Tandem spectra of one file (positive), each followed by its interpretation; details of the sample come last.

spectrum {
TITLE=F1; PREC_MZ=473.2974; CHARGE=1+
m=86.095 h=100.0 C5H12N+
m=87.099 h=8.2
m=102.056 h=8.9 C4H8NO2+
m=118.068 h=6.1
m=130.072 h=6.8
m=156.084 h=6.4
m=157.132 h=4.8 C8H17N2O+
m=171.108 h=4.5
m=205.077 h=5.1 C14H9N2+
m=215.133 h=18.0
m=227.102 h=7.5 C10H15N2O4+
m=229.116 h=6.0 C10H17N2O4+
m=229.152 h=11.6
m=231.170 h=59.0 C11H23N2O3+
m=232.171 h=12.7
m=235.116 h=4.8 C10H19O6+
m=243.133 h=98.3 C11H19N2O4+
m=244.137 h=11.5
m=245.147 h=4.5
m=288.122 h=5.9
m=342.199 h=8.7 C16H28N3O5+
m=356.221 h=10.7 C20H28N4O2+•
m=357.216 h=7.1 C21H29N2O3+
m=360.223 h=6.7
m=364.184 h=7.4
m=369.209 h=4.9
m=454.184 h=5.9
m=471.277 h=5.7
}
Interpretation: Likely formula C22H40N4O7 ([M+H]+, ion C22H41N4O7+). Confidence 0.95. tR 155 s.

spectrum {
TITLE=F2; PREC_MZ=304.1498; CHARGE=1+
m=82.064 h=6.9 C5H8N+
m=84.044 h=7.3 C4H6NO+
m=86.096 h=100.0 C5H12N+
m=116.073 h=6.5
m=120.081 h=11.1 C8H10N+
m=127.049 h=15.1 C5H7N2O2+
m=128.032 h=18.6
m=130.065 h=9.4 C9H8N+
m=132.101 h=57.3 C6H14NO2+
m=136.058 h=15.7
m=143.114 h=21.8
m=145.059 h=33.7
m=159.110 h=8.6
m=173.055 h=18.0 C6H9N2O4+
m=185.165 h=16.3 C10H21N2O+
m=186.168 h=7.5
m=187.111 h=9.6
m=189.124 h=54.6 C8H17N2O3+
m=213.169 h=7.5
m=215.063 h=6.7
m=217.152 h=6.5 C10H21N2O3+ (C2HNO3 lost)
m=221.100 h=6.9 C9H17O6+ (C3H5N3 lost)
m=240.137 h=21.1
m=245.127 h=25.7
m=249.109 h=8.8 C9H17N2O6+ (C3H5N lost)
m=258.158 h=10.0
m=259.151 h=7.7
m=286.131 h=6.9
}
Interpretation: Likely formula C12H21N3O6 ([M+H]+, ion C12H22N3O6+). Confidence 0.99. tR 51 s.
Structure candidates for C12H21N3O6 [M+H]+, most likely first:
  Asp-Gly-Ile, CCC(C)C(NC(=O)CNC(=O)C(N)CC(=O)O)C(=O)O 15%
  Asp-Gly-Leu, CC(C)CC(NC(=O)CNC(=O)C(N)CC(=O)O)C(=O)O 10%
  other 75%

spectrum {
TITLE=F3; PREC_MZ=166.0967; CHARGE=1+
m=83.061 h=39.3 C4H7N2+ (C4H5NO lost)
m=84.055 h=19.2 C3H6N3+ (C5H6O lost)
m=93.067 h=8.5
m=107.060 h=28.1 C6H7N2+ (C2H5NO lost)
m=109.069 h=8.9
m=112.042 h=8.9
m=118.065 h=10.7
m=120.081 h=43.7
m=122.084 h=9.3
m=123.048 h=10.4
m=124.086 h=100.0 C6H10N3+ (C2H2O lost)
m=125.080 h=35.9
m=126.083 h=4.8
m=126.126 h=6.7
m=148.088 h=63.0
m=148.109 h=8.9
m=149.079 h=11.9
}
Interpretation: Likely formula C8H11N3O ([M+H]+, ion C8H12N3O+). Confidence 0.90. tR 598 s.
Structure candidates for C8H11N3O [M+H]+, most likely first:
  N-(2,4-diaminophenyl)acetamide, CC(=O)Nc1ccc(N)cc1N 10%
  other 90%

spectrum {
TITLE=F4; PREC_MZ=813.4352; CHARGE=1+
m=86.096 h=5.6 C5H12N+
m=159.076 h=12.2 C6H11N2O3+
m=171.113 h=7.8 C8H15N2O2+
m=183.149 h=46.5 C10H19N2O+
m=184.151 h=4.8
m=187.072 h=13.2
m=197.128 h=6.6 C10H17N2O2+
m=199.113 h=7.0
m=211.144 h=43.3 C11H19N2O2+
m=215.138 h=7.2 C10H19N2O3+
m=217.117 h=51.3
m=244.128 h=4.9
m=268.169 h=5.0 C18H22NO+
m=284.125 h=6.7
m=286.139 h=5.6
m=294.181 h=10.1 C15H24N3O3+
m=312.192 h=28.0
m=313.193 h=7.6
m=318.165 h=17.0
m=319.171 h=7.8
m=383.193 h=6.6
m=496.279 h=7.7
m=528.303 h=79.9
m=529.307 h=23.3
m=597.322 h=75.9
m=598.327 h=19.3
m=627.371 h=6.0
m=813.438 h=100.0 C36H61N8O13+ precursor
}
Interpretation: Likely formula C36H60N8O13 ([M+H]+, ion C36H61N8O13+). Confidence 0.92. tR 149 s.

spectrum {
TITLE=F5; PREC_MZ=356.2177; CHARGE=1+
m=84.043 h=30.4 C4H6NO+
m=86.097 h=100.0 C5H12N+
m=87.103 h=4.7
m=106.050 h=6.9 C3H8NO3+
m=113.070 h=5.9 C5H9N2O+
m=129.066 h=7.2 C5H9N2O2+
m=132.102 h=49.4 C6H14NO2+
m=132.827 h=5.2
m=133.009 h=5.2
m=133.102 h=6.4 C10H13+
m=149.128 h=6.9 C6H17N2O2+
m=155.019 h=5.4
m=167.010 h=5.7
m=168.101 h=7.4 C9H14NO2+
m=169.045 h=4.7
m=180.992 h=5.7
m=197.096 h=7.4 C14H13O+
m=197.127 h=66.4 C10H17N2O2+
m=198.136 h=4.7
m=225.123 h=13.6 C11H17N2O3+
m=228.161 h=5.2
m=238.046 h=4.4
m=250.048 h=4.9
m=253.854 h=7.2
m=306.114 h=5.2
m=328.865 h=6.2
m=338.210 h=4.4
m=352.897 h=4.2
}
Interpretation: The ion is C17H30N3O5+. Confidence 1.00. tR 162 s.

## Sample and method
Species named by the depositors: Homo sapiens
Instrument: maXis
Material: culture supernatant
Setting: aerobic
Medium: brain heart infusion broth
Extract: SPE, 100% methanol elution
Method: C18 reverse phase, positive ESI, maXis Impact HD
Strain: Staphylococcus epidermidis NIHLM003
Data set: HMP cultures full set
